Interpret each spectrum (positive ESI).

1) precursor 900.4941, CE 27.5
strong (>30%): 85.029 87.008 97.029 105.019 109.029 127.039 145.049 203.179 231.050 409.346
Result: Ion C45H74NO17+, likely [M+NH4]+ of C45H70O17; structure open. (p = 0.95).
Peak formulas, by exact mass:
- 85.029 C4H5O2+
- 87.008 C3H3O3+
- 97.029 C5H5O2+
- 105.019 C3H5O4+
- 109.029 C6H5O2+
- 127.039 C6H7O3+
- 145.049 C6H9O4+
- 203.179 C15H23+
- 231.050 C9H11O7+
- 409.346 C29H45O+

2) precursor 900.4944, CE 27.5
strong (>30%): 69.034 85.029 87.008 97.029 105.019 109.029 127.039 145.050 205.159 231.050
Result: Ion C45H74NO17+, likely [M+NH4]+ of C45H70O17; structure open. (p = 0.95).
Peak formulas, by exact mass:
- 69.034 C4H5O+
- 85.029 C4H5O2+
- 87.008 C3H3O3+
- 97.029 C5H5O2+
- 105.019 C3H5O4+
- 109.029 C6H5O2+
- 127.039 C6H7O3+
- 145.050 C6H9O4+
- 205.159 C14H21O+
- 231.050 C9H11O7+

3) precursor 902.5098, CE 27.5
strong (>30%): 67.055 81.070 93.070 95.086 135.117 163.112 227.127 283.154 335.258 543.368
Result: Ion C45H76NO17+, likely [M+NH4]+ of C45H72O17; structure open. (p = 0.93).
Peak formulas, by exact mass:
- 67.055 C5H7+
- 81.070 C6H9+
- 93.070 C7H9+
- 95.086 C7H11+
- 135.117 C10H15+
- 163.112 C11H15O+
- 227.127 C12H19O4+
- 283.154 C15H23O5+
- 335.258 C21H35O3+
- 543.368 C33H51O6+

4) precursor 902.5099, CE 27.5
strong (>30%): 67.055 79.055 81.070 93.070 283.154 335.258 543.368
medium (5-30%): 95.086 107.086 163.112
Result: Ion C45H76NO17+, likely [M+NH4]+ of C45H72O17; structure open. (p = 0.94).
Peak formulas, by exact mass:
- 67.055 C5H7+
- 79.055 C6H7+
- 81.070 C6H9+
- 93.070 C7H9+
- 95.086 C7H11+
- 107.086 C8H11+
- 163.112 C11H15O+
- 283.154 C15H23O5+
- 335.258 C21H35O3+
- 543.368 C33H51O6+

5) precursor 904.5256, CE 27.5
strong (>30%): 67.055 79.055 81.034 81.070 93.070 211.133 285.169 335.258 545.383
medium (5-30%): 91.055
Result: Ion C45H78NO17+, likely [M+NH4]+ of C45H74O17; structure open. (p = 0.97).
Peak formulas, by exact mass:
- 67.055 C5H7+
- 79.055 C6H7+
- 81.034 C5H5O+
- 81.070 C6H9+
- 91.055 C7H7+
- 93.070 C7H9+
- 211.133 C12H19O3+
- 285.169 C15H25O5+
- 335.258 C21H35O3+
- 545.383 C33H53O6+

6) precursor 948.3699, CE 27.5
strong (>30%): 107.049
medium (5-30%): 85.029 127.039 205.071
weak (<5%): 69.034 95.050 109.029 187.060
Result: Ion C42H62NO23+, likely [M+NH4]+ of C42H58O23; structure open. Class: Organooxygen compounds. (p = 0.94).
Ranked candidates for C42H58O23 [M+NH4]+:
- Gymnoside III, CC(=O)OCC1OC(OC(CC(=O)OCc2ccc(OC3OC(CO)C(O)C(O)C3O)cc2)(CC(C)C)C(=O)OCc2ccc(OC3OC(CO)C(O)C(O)C3O)cc2)C(O)C(O)C1O 18%
- other 82%
Peak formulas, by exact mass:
- 85.029 C4H5O2+
- 107.049 C7H7O+
- 127.039 C6H7O3+
- 205.071 C8H13O6+

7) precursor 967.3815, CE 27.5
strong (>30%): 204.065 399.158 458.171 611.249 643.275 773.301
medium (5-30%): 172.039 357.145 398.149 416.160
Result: Ion C47H59N4O18+, likely [M+H]+ of C47H58N4O18; structure open. Class: Tetrapyrroles and derivatives. (p = 0.99).
Peak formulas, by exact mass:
- 172.039 C10H6NO2+
- 204.065 C11H10NO3+
- 357.145 C19H21N2O5+
- 398.149 C24H20N3O3+
- 399.158 C24H21N3O3+•
- 416.160 C24H22N3O4+
- 458.171 C26H24N3O5+

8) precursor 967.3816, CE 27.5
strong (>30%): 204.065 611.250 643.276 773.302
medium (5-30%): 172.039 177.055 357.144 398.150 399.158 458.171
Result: Ion C47H59N4O18+, likely [M+H]+ of C47H58N4O18; structure open. Class: Tetrapyrroles and derivatives. (p = 0.99).
Peak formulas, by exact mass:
- 172.039 C10H6NO2+
- 177.055 C10H9O3+
- 204.065 C11H10NO3+
- 357.144 C19H21N2O5+
- 398.150 C24H20N3O3+
- 399.158 C24H21N3O3+•
- 458.171 C26H24N3O5+

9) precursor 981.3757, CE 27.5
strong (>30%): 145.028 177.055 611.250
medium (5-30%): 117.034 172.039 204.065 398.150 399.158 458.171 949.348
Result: Best formula C51H56N4O16 as [M+H]+; not identified further.
Peak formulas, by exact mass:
- 117.034 C8H5O+
- 145.028 C9H5O2+
- 172.039 C10H6NO2+
- 177.055 C10H9O3+
- 204.065 C11H10NO3+
- 398.150 C24H20N3O3+
- 399.158 C24H21N3O3+•
- 458.171 C26H24N3O5+

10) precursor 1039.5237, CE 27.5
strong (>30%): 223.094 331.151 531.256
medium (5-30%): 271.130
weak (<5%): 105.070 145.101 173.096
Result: The ion is C54H80NaO18+. (p = 0.97).
Peak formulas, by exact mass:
- 223.094 C10H16NaO4+
- 271.130 C15H20NaO3+
- 331.151 C17H24NaO5+

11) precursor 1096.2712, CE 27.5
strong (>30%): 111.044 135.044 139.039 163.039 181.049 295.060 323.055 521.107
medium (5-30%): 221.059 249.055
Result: Ion C54H50NO24+, likely [M+NH4]+ of C54H46O24; structure open. (p = 0.94).
Peak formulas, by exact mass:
- 111.044 C6H7O2+
- 135.044 C8H7O2+
- 139.039 C7H7O3+
- 163.039 C9H7O3+
- 181.049 C9H9O4+
- 221.059 C15H9O2+
- 249.055 C16H9O3+
- 295.060 C17H11O5+
- 323.055 C18H11O6+
